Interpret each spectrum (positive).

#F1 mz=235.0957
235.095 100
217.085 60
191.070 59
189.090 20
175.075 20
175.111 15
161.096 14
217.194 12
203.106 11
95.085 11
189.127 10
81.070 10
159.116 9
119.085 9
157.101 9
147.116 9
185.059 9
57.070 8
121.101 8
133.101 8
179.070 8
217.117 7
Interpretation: Ion formula C13H15O4+; adduct and structure open. Estimated probability 1.00. RT = 5.6 min.
Peak formulas, by exact mass: 57.070 C4H9+ | 81.070 C6H9+ | 95.085 C7H11+ | 119.085 C9H11+ | 133.101 C10H13+ | 147.116 C11H15+ (loss of C2O4) | 157.101 C12H13+ (loss of CH2O4) | 161.096 C11H13O+ (loss of C2H2O3) | 175.075 C11H11O2+ (loss of C2H4O2) | 179.070 C10H11O3+ (loss of C3H4O) | 185.059 C12H9O2+ (loss of CH6O2) | 189.090 C12H13O2+ (loss of CH2O2) | 191.070 C11H11O3+ (loss of C2H4O) | 217.085 C13H13O3+ (loss of H2O) | 235.095 C13H15O4+ (precursor)

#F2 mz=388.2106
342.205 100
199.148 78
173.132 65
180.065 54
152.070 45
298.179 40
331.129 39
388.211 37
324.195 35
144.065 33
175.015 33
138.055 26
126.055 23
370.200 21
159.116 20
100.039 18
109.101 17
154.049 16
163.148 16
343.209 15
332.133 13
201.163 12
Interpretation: C22H30NO5+; most likely C22H29NO5 as [M+H]+. No structure assigned. Estimated probability 0.93. RT = 5.6 min.
Peak formulas, by exact mass: 100.039 C4H6NO2+ | 109.101 C8H13+ | 126.055 C6H8NO2+ | 138.055 C7H8NO2+ | 144.065 C6H10NO3+ | 152.070 C8H10NO2+ | 154.049 C7H8NO3+ | 159.116 C12H15+ | 163.148 C12H19+ | 173.132 C13H17+ | 180.065 C9H10NO3+ | 199.148 C15H19+ | 201.163 C15H21+ | 298.179 C19H24NO2+ (loss of C3H6O3) | 324.195 C21H26NO2+ (loss of CH2O2 + H2O) | 342.205 C21H28NO3+ (loss of CH2O2) | 370.200 C22H28NO4+ (loss of H2O) | 388.211 C22H30NO5+ (precursor)

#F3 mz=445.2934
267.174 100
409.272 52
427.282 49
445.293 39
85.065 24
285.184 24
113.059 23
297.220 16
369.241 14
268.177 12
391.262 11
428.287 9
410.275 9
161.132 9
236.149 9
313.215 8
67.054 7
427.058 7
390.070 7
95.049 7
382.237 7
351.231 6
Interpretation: Ion formula C27H41O5+; adduct and structure open. Estimated probability 1.00. RT = 5.7 min.
Peak formulas, by exact mass: 67.054 C5H7+ | 85.065 C5H9O+ | 95.049 C6H7O+ | 113.059 C6H9O2+ | 161.132 C12H17+ | 267.174 C19H23O+ | 285.184 C19H25O2+ | 297.220 C21H29O+ | 313.215 C21H29O2+ | 351.231 C24H31O2+ (loss of C3H10O3) | 369.241 C24H33O3+ (loss of C3H8O2) | 391.262 C27H35O2+ (loss of 3 H2O) | 409.272 C27H37O3+ (loss of 2 H2O) | 427.282 C27H39O4+ (loss of H2O) | 445.293 C27H41O5+ (precursor)

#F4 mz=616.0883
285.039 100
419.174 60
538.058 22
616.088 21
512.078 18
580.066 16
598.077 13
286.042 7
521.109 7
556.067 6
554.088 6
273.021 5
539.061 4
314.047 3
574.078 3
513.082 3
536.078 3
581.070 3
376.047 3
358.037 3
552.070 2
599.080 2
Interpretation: Formula C28H24BrF2N3O6 ([M+H]+), rings plus double bonds: 17. No structure assigned. RT = 5.7 min.
Peak formulas, by exact mass: 273.021 C11H7F2O6+ | 419.174 C25H24FN2O3+ | 554.088 C27H23BrF2N3O3+ (loss of CH2O3) | 556.067 C26H21BrF2N3O4+ (loss of C2H4O2) | 580.066 C28H21BrF2N3O4+ (loss of 2 H2O) | 598.077 C28H23BrF2N3O5+ (loss of H2O) | 616.088 C28H25BrF2N3O6+ (precursor)

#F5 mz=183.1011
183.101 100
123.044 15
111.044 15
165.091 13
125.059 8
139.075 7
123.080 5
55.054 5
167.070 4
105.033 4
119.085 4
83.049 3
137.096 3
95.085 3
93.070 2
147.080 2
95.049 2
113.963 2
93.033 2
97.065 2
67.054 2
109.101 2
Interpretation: Ion formula C10H15O3+; adduct and structure open. Estimated probability 1.00. RT = 5.7 min.
Peak formulas, by exact mass: 55.054 C4H7+ | 67.054 C5H7+ | 83.049 C5H7O+ | 93.033 C6H5O+ (loss of C4H10O2) | 93.070 C7H9+ (loss of C3H6O3) | 95.049 C6H7O+ (loss of C4H8O2) | 95.085 C7H11+ (loss of C3H4O3) | 97.065 C6H9O+ (loss of C4H6O2) | 105.033 C7H5O+ (loss of C3H10O2) | 109.101 C8H13+ (loss of C2H2O3) | 111.044 C6H7O2+ (loss of C4H8O) | 119.085 C9H11+ (loss of CH2O2 + H2O) | 123.044 C7H7O2+ (loss of C3H8O) | 123.080 C8H11O+ (loss of C2H4O2) | 125.059 C7H9O2+ (loss of C3H6O) | 137.096 C9H13O+ (loss of CH2O2) | 139.075 C8H11O2+ (loss of C2H4O) | 147.080 C10H11O+ (loss of 2 H2O) | 165.091 C10H13O2+ (loss of H2O) | 167.070 C9H11O3+ (loss of CH4) | 183.101 C10H15O3+ (precursor)

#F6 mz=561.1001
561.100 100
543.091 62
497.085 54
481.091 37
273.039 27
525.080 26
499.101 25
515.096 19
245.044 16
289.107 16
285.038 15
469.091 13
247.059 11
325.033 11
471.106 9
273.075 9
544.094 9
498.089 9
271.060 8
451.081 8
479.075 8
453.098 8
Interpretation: C29H21O12+; most likely C29H20O12 as [M+H]+. No structure assigned. Estimated probability 0.96. RT = 5.8 min.
Peak formulas, by exact mass: 245.044 C13H9O5+ | 247.059 C13H11O5+ | 271.060 C15H11O5+ | 273.039 C14H9O6+ | 273.075 C15H13O5+ | 285.038 C15H9O6+ | 325.033 C17H9O7+ | 451.081 C27H15O7+ | 469.091 C27H17O8+ (loss of C2H4O4) | 471.106 C27H19O8+ (loss of C2H2O4) | 479.075 C28H15O8+ (loss of CH6O4) | 481.091 C28H17O8+ (loss of CH4O4) | 497.085 C28H17O9+ (loss of CH2O2 + H2O) | 499.101 C28H19O9+ (loss of CH2O3) | 515.096 C28H19O10+ (loss of CH2O2) | 525.080 C29H17O10+ (loss of 2 H2O) | 543.091 C29H19O11+ (loss of H2O) | 561.100 C29H21O12+ (precursor)
Structure candidates for C29H20O12 [M+H]+, most likely first: Alternarlactone B, COc1cc(O)c2c(c1)C1=CC(=O)C3(O)Oc4c(O)cc5oc(=O)c6c(O)cc(OC)cc6c5c4C3C1(C)OC2=O 0.13 | Verrulactone E, COc1cc(O)c2c(c1)C1=CC(=O)C3(O)c4c(OC)cc(O)c5c(=O)oc6cc(O)c(O)c(c6c45)C3C1(C)OC2=O 0.10 | other 0.77

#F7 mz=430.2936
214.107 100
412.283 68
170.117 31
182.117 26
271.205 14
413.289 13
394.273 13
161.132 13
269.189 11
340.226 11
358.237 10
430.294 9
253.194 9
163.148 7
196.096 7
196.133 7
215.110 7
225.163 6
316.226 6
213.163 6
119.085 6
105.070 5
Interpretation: Level 2: C26H39NO4 | [M+H]+ | CCC(C)c1c(O)c(C(=O)C2C3C(C)CC(C)CC3C=CC2C2(C)OC2C)c(O)n1C No standard was run, so an isomer is possible. RT = 5.9 min.
Peak formulas, by exact mass: 105.070 C8H9+ | 119.085 C9H11+ | 161.132 C12H17+ | 163.148 C12H19+ | 170.117 C9H16NO2+ (piece *c1c(O)c(C(C)CC)n(C)c1O) | 182.117 C10H16NO2+ | 196.096 C10H14NO3+ (piece *C(=O)c1c(O)c(C(C)CC)n(C)c1O) | 196.133 C11H18NO2+ | 213.163 C16H21+ | 214.107 C10H16NO4+ | 225.163 C17H21+ | 316.226 C20H30NO2+ | 340.226 C22H30NO2+ (loss of C4H10O2) | 358.237 C22H32NO3+ (piece *C1C=CC2CC(C)CC(C)C2C1C(=O)c1c(O)c(C(C)CC)n(C)c1O) | 394.273 C26H36NO2+ (loss of 2 H2O) | 412.283 C26H38NO3+ (loss of H2O) | 430.294 C26H40NO4+ (precursor)

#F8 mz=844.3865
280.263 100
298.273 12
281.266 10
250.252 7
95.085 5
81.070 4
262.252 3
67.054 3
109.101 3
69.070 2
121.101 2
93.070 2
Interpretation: Unassigned. RT = 5.9 min

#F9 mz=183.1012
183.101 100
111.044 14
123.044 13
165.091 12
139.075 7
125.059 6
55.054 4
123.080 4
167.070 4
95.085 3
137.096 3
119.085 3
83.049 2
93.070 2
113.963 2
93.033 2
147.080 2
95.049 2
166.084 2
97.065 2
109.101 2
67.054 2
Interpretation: Ion formula C10H15O3+; adduct and structure open. Estimated probability 1.00. RT = 5.9 min.
Peak formulas, by exact mass: 55.054 C4H7+ | 67.054 C5H7+ | 83.049 C5H7O+ | 93.033 C6H5O+ (loss of C4H10O2) | 93.070 C7H9+ (loss of C3H6O3) | 95.049 C6H7O+ (loss of C4H8O2) | 95.085 C7H11+ (loss of C3H4O3) | 97.065 C6H9O+ (loss of C4H6O2) | 109.101 C8H13+ (loss of C2H2O3) | 111.044 C6H7O2+ (loss of C4H8O) | 119.085 C9H11+ (loss of CH2O2 + H2O) | 123.044 C7H7O2+ (loss of C3H8O) | 123.080 C8H11O+ (loss of C2H4O2) | 125.059 C7H9O2+ (loss of C3H6O) | 137.096 C9H13O+ (loss of CH2O2) | 139.075 C8H11O2+ (loss of C2H4O) | 147.080 C10H11O+ (loss of 2 H2O) | 165.091 C10H13O2+ (loss of H2O) | 167.070 C9H11O3+ (loss of CH4) | 183.101 C10H15O3+ (precursor)

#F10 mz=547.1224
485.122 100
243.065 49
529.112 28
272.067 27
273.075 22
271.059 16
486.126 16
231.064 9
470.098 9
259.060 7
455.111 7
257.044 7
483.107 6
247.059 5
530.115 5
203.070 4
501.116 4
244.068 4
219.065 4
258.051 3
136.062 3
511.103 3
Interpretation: Tentative composition C29H23O11+. Estimated probability 0.81. RT = 5.9 min.
Peak formulas, by exact mass: 203.070 C12H11O3+ | 231.064 C13H11O4+ | 243.065 C14H11O4+ | 247.059 C13H11O5+ | 257.044 C14H9O5+ | 259.060 C14H11O5+ | 271.059 C15H11O5+ | 272.067 C15H12O5+• | 273.075 C15H13O5+ | 455.111 C27H19O7+ (loss of C2H4O4) | 483.107 C28H19O8+ (loss of CH2O2 + H2O) | 485.122 C28H21O8+ (loss of CH2O3) | 501.116 C28H21O9+ (loss of CH2O2) | 529.112 C29H21O10+ (loss of H2O)

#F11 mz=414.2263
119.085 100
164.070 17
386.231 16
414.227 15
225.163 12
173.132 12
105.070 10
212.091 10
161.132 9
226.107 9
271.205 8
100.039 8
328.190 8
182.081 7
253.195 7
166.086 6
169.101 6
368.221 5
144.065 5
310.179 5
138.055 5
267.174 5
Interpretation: Ion formula C24H32NO5+; adduct and structure open. Estimated probability 0.99. RT = 5.9 min.
Peak formulas, by exact mass: 100.039 C4H6NO2+ | 105.070 C8H9+ | 119.085 C9H11+ | 138.055 C7H8NO2+ | 144.065 C6H10NO3+ | 161.132 C12H17+ | 164.070 C9H10NO2+ | 166.086 C9H12NO2+ | 169.101 C13H13+ | 173.132 C13H17+ | 182.081 C9H12NO3+ | 212.091 C10H14NO4+ | 225.163 C17H21+ | 226.107 C11H16NO4+ | 253.195 C19H25+ | 267.174 C19H23O+ | 271.205 C19H27O+ | 310.179 C20H24NO2+ | 328.190 C20H26NO3+ (loss of C4H6O2) | 368.221 C23H30NO3+ (loss of CH2O2) | 386.231 C23H32NO4+ (loss of CO) | 414.227 C24H32NO5+ (precursor)

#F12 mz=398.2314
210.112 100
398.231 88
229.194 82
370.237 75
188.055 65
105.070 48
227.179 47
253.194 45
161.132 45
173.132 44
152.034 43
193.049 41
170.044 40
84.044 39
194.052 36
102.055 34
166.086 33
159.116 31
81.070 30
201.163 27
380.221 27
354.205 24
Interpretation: C24H32NO4+; most likely C24H31NO4 as [M+H]+. No structure assigned. Estimated probability 0.86. RT = 5.9 min.
Peak formulas, by exact mass: 81.070 C6H9+ | 84.044 C4H6NO+ | 102.055 C4H8NO2+ | 105.070 C8H9+ | 152.034 C7H6NO3+ | 159.116 C12H15+ | 161.132 C12H17+ | 166.086 C9H12NO2+ | 170.044 C7H8NO4+ | 173.132 C13H17+ | 193.049 C10H9O4+ | 201.163 C15H21+ | 210.112 C11H16NO3+ | 227.179 C17H23+ | 229.194 C17H25+ | 253.194 C19H25+ | 354.205 C22H28NO3+ (loss of C2H4O) | 370.237 C23H32NO3+ (loss of CO) | 380.221 C24H30NO3+ (loss of H2O) | 398.231 C24H32NO4+ (precursor)
Structure candidates for C24H31NO4 [M+H]+, most likely first: Altercrasin E, CC=CC1C=C2C=CC3CC(C)CCC3C2(C)C(=O)C12C(=O)NC(C(C)O)C2=O 0.15 | CC=CC=CC1C=CC2CC(C)C=CC2C1(C)C(O)=C1C(=O)NC(C(C)O)C1=O (in silico) 0.10 | other 0.75

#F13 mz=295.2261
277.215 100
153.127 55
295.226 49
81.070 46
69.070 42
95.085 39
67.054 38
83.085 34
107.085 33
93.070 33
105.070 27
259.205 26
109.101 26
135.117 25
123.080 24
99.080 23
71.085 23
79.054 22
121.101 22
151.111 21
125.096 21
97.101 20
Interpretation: C18H31O3+; most likely C18H30O3 as [M+H]+. No structure assigned. Estimated probability 0.86. RT = 5.9 min.
Peak formulas, by exact mass: 67.054 C5H7+ | 69.070 C5H9+ | 71.085 C5H11+ | 79.054 C6H7+ | 81.070 C6H9+ | 83.085 C6H11+ | 93.070 C7H9+ | 95.085 C7H11+ | 97.101 C7H13+ | 99.080 C6H11O+ | 105.070 C8H9+ | 107.085 C8H11+ | 109.101 C8H13+ | 123.080 C8H11O+ | 125.096 C8H13O+ | 135.117 C10H15+ | 151.111 C10H15O+ | 153.127 C10H17O+ | 259.205 C18H27O+ (loss of 2 H2O) | 277.215 C18H29O2+ (loss of H2O) | 295.226 C18H31O3+ (precursor)

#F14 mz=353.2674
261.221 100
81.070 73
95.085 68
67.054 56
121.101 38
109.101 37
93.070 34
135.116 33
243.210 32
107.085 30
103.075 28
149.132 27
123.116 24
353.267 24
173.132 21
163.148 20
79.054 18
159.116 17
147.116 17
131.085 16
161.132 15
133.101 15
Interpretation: Lipid MG 18:3 (C21H36O4, [M+H]+); chains and positions are not fixed. Estimated probability 0.93. RT = 5.9 min.
Peak formulas, by exact mass: 67.054 C5H7+ | 79.054 C6H7+ | 81.070 C6H9+ | 93.070 C7H9+ | 95.085 C7H11+ | 103.075 C5H11O2+ | 107.085 C8H11+ | 109.101 C8H13+ | 123.116 C9H15+ | 131.085 C10H11+ | 133.101 C10H13+ | 135.116 C10H15+ | 147.116 C11H15+ | 149.132 C11H17+ | 159.116 C12H15+ | 161.132 C12H17+ | 163.148 C12H19+ | 173.132 C13H17+ | 243.210 C18H27+ | 261.221 C18H29O+ (loss of C3H8O3) | 353.267 C21H37O4+ (precursor)

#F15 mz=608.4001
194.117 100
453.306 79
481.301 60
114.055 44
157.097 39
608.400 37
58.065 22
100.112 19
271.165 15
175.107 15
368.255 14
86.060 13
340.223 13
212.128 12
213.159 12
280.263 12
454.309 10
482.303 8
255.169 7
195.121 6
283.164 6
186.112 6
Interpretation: C31H54N5O7+; most likely C31H53N5O7 as [M+H]+. No structure assigned. Estimated probability 1.00. RT = 5.9 min.
Peak formulas, by exact mass: 58.065 C3H8N+ | 86.060 C4H8NO+ | 100.112 C6H14N+ | 114.055 C5H8NO2+ | 157.097 C7H13N2O2+ | 175.107 C7H15N2O3+ | 186.112 C9H16NO3+ | 194.117 C11H16NO2+ | 212.128 C11H18NO3+ | 213.159 C11H21N2O2+ | 255.169 C13H23N2O3+ | 271.165 C13H23N2O4+ | 280.263 C18H34NO+ | 283.164 C14H23N2O4+ | 340.223 C17H30N3O4+ | 453.306 C23H41N4O5+ | 481.301 C24H41N4O6+ | 608.400 C31H54N5O7+ (precursor)
Structure candidates for C31H53N5O7 [M+H]+, most likely first: CCC(C)C1NC(=O)C2CCCN2C(=O)C(C(C)CC)OC(=O)CCNC(=O)C(C)N(C)C(=O)C(C(C)CC)N(C)C1=O 0.07 | CCC(C)C1N=C(O)C2CCCN2C(=O)C(CC(C)C)OC(=O)CCN=C(O)C(C)N(C)C(=O)C(C(C)CC)N(C)C1=O 0.06 | other 0.87

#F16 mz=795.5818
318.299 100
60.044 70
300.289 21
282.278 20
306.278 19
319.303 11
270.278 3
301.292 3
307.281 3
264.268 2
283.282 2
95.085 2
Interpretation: Unassigned. RT = 5.9 min

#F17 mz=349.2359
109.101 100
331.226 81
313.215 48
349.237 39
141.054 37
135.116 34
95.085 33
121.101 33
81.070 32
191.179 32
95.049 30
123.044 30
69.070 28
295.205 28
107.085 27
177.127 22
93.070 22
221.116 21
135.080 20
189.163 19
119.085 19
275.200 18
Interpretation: C21H33O4+; most likely C21H32O4 as [M+H]+. No structure assigned. Estimated probability 0.93. RT = 6.0 min.
Peak formulas, by exact mass: 69.070 C5H9+ | 81.070 C6H9+ | 93.070 C7H9+ | 95.049 C6H7O+ | 95.085 C7H11+ | 107.085 C8H11+ | 109.101 C8H13+ | 119.085 C9H11+ | 123.044 C7H7O2+ | 135.080 C9H11O+ | 135.116 C10H15+ | 141.054 C7H9O3+ | 177.127 C12H17O+ | 189.163 C14H21+ | 191.179 C14H23+ | 221.116 C13H17O3+ | 275.200 C18H27O2+ (loss of C3H6O2) | 295.205 C21H27O+ (loss of 3 H2O) | 313.215 C21H29O2+ (loss of 2 H2O) | 331.226 C21H31O3+ (loss of H2O) | 349.237 C21H33O4+ (precursor)

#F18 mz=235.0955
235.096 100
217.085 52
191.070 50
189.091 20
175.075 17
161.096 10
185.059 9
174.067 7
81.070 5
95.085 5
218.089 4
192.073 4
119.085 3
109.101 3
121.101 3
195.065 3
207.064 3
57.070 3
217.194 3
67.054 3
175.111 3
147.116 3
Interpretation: C13H15O4+; most likely C13H14O4 as [M+H]+. No structure assigned. Estimated probability 0.83. RT = 6.0 min.
Peak formulas, by exact mass: 57.070 C4H9+ | 67.054 C5H7+ | 81.070 C6H9+ | 95.085 C7H11+ | 119.085 C9H11+ | 147.116 C11H15+ (loss of C2O4) | 161.096 C11H13O+ (loss of C2H2O3) | 174.067 C11H10O2+• | 175.075 C11H11O2+ (loss of C2H4O2) | 185.059 C12H9O2+ (loss of CH6O2) | 189.091 C12H13O2+ (loss of CH2O2) | 191.070 C11H11O3+ (loss of C2H4O) | 195.065 C10H11O4+ (loss of C3H4) | 207.064 C11H11O4+ (loss of C2H4) | 217.085 C13H13O3+ (loss of H2O) | 235.096 C13H15O4+ (precursor)

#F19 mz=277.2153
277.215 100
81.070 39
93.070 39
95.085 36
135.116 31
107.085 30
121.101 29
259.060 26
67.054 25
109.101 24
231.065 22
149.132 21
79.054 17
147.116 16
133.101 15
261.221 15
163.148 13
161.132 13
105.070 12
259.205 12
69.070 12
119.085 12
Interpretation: Ion formula C18H29O2+; adduct and structure open. Estimated probability 1.00. RT = 6.0 min.
Peak formulas, by exact mass: 67.054 C5H7+ | 69.070 C5H9+ | 79.054 C6H7+ | 81.070 C6H9+ | 93.070 C7H9+ | 95.085 C7H11+ | 105.070 C8H9+ | 107.085 C8H11+ | 109.101 C8H13+ | 119.085 C9H11+ | 133.101 C10H13+ | 135.116 C10H15+ | 147.116 C11H15+ | 149.132 C11H17+ | 161.132 C12H17+ | 163.148 C12H19+ | 259.205 C18H27O+ (loss of H2O) | 277.215 C18H29O2+ (precursor)

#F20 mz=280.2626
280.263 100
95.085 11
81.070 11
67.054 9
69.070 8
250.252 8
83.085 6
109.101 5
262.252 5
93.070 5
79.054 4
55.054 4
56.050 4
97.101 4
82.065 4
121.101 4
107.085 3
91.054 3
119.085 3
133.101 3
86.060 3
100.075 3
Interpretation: Ion formula C18H34NO+; adduct and structure open. Estimated probability 0.99. RT = 6.0 min.
Peak formulas, by exact mass: 55.054 C4H7+ | 56.050 C3H6N+ | 67.054 C5H7+ | 69.070 C5H9+ | 79.054 C6H7+ | 81.070 C6H9+ | 82.065 C5H8N+ | 83.085 C6H11+ | 86.060 C4H8NO+ | 91.054 C7H7+ | 93.070 C7H9+ | 95.085 C7H11+ | 97.101 C7H13+ | 100.075 C5H10NO+ | 107.085 C8H11+ | 109.101 C8H13+ | 119.085 C9H11+ | 133.101 C10H13+ | 250.252 C17H32N+ (loss of CH2O) | 262.252 C18H32N+ (loss of H2O) | 280.263 C18H34NO+ (precursor)

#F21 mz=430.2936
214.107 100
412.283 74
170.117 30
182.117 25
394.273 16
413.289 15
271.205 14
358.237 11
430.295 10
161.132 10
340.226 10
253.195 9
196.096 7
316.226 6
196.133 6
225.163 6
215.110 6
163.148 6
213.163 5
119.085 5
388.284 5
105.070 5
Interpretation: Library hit: CCC(C)c1c(O)c(C(=O)C2C3C(C)CC(C)CC3C=CC2C2(C)OC2C)c(O)n1C; C26H39NO4; [M+H]+. RT = 6.0 min.
Peak formulas, by exact mass: 105.070 C8H9+ | 119.085 C9H11+ | 161.132 C12H17+ | 163.148 C12H19+ | 170.117 C9H16NO2+ (piece *c1c(O)c(C(C)CC)n(C)c1O) | 182.117 C10H16NO2+ | 196.096 C10H14NO3+ (piece *C(=O)c1c(O)c(C(C)CC)n(C)c1O) | 196.133 C11H18NO2+ | 213.163 C16H21+ | 214.107 C10H16NO4+ | 225.163 C17H21+ | 316.226 C20H30NO2+ | 340.226 C22H30NO2+ (loss of C4H10O2) | 358.237 C22H32NO3+ (piece *C1C=CC2CC(C)CC(C)C2C1C(=O)c1c(O)c(C(C)CC)n(C)c1O) | 388.284 C24H38NO3+ (loss of C2H2O) | 394.273 C26H36NO2+ (loss of 2 H2O) | 412.283 C26H38NO3+ (loss of H2O) | 430.295 C26H40NO4+ (precursor)

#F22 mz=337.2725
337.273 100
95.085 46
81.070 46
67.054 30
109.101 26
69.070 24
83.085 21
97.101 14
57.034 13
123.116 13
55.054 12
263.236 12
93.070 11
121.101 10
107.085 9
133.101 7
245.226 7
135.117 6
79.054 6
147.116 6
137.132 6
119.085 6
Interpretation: Ion formula C21H37O3+; adduct and structure open. Estimated probability 1.00. RT = 6.0 min.
Peak formulas, by exact mass: 55.054 C4H7+ | 57.034 C3H5O+ | 67.054 C5H7+ | 69.070 C5H9+ | 79.054 C6H7+ | 81.070 C6H9+ | 83.085 C6H11+ | 93.070 C7H9+ | 95.085 C7H11+ | 97.101 C7H13+ | 107.085 C8H11+ | 109.101 C8H13+ | 119.085 C9H11+ | 123.116 C9H15+ | 133.101 C10H13+ | 135.117 C10H15+ | 137.132 C10H17+ | 147.116 C11H15+ | 245.226 C18H29+ (loss of C3H8O3) | 263.236 C18H31O+ (loss of C3H6O2) | 337.273 C21H37O3+ (precursor)

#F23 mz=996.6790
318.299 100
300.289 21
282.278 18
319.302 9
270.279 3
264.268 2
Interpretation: Unassigned. RT = 6.0 min

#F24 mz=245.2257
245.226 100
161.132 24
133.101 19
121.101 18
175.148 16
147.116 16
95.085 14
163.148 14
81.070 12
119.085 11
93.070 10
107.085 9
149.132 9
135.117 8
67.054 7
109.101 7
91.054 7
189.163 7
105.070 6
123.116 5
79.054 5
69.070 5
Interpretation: Ion formula C18H29+; adduct and structure open. Estimated probability 1.00. RT = 6.1 min.
Peak formulas, by exact mass: 67.054 C5H7+ | 69.070 C5H9+ | 79.054 C6H7+ | 81.070 C6H9+ | 91.054 C7H7+ | 93.070 C7H9+ | 95.085 C7H11+ | 105.070 C8H9+ | 107.085 C8H11+ | 109.101 C8H13+ | 119.085 C9H11+ | 123.116 C9H15+ | 133.101 C10H13+ | 135.117 C10H15+ | 147.116 C11H15+ (loss of C7H14) | 149.132 C11H17+ (loss of C7H12) | 161.132 C12H17+ (loss of C6H12) | 163.148 C12H19+ (loss of C6H10) | 175.148 C13H19+ (loss of C5H10) | 189.163 C14H21+ (loss of C4H8) | 245.226 C18H29+ (precursor)

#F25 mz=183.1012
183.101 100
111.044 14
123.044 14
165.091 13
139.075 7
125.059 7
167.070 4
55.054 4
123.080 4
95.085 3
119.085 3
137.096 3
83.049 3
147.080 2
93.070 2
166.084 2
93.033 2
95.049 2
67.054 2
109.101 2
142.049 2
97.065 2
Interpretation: C10H15O3+; most likely C10H14O3 as [M+H]+. No structure assigned. Estimated probability 0.86. RT = 6.1 min.
Peak formulas, by exact mass: 55.054 C4H7+ | 67.054 C5H7+ | 83.049 C5H7O+ | 93.033 C6H5O+ (loss of C4H10O2) | 93.070 C7H9+ (loss of C3H6O3) | 95.049 C6H7O+ (loss of C4H8O2) | 95.085 C7H11+ (loss of C3H4O3) | 97.065 C6H9O+ (loss of C4H6O2) | 109.101 C8H13+ (loss of C2H2O3) | 111.044 C6H7O2+ (loss of C4H8O) | 119.085 C9H11+ (loss of CH2O2 + H2O) | 123.044 C7H7O2+ (loss of C3H8O) | 123.080 C8H11O+ (loss of C2H4O2) | 125.059 C7H9O2+ (loss of C3H6O) | 137.096 C9H13O+ (loss of CH2O2) | 139.075 C8H11O2+ (loss of C2H4O) | 147.080 C10H11O+ (loss of 2 H2O) | 165.091 C10H13O2+ (loss of H2O) | 167.070 C9H11O3+ (loss of CH4) | 183.101 C10H15O3+ (precursor)

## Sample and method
Organism or sample type: Alternaria
MS platform: Q Exactive
Material: fungal culture extract
Extract: ethyl acetate
Method: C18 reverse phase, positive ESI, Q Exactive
Time: 3 weeks
Project: Chemical and Genetic Fungal Diversity
Keywords: LCMS, ALTERNARIA
